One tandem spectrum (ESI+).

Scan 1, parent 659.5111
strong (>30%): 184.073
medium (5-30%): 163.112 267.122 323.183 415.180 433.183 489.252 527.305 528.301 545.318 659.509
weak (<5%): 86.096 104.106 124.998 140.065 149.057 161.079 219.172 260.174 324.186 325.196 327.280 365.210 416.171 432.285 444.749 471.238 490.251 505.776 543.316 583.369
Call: sphingomyelin; SM 31:2;O2; C36H71N2O6P; [M+H]+. tR 10.3 min.

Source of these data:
Sample origin: Homo sapiens
MS platform: maXis 4G
Preparation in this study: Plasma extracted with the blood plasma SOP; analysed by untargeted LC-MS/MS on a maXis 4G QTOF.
Material: blood plasma
Clinical group: healthy
Study: Nobel twin study blood plasma
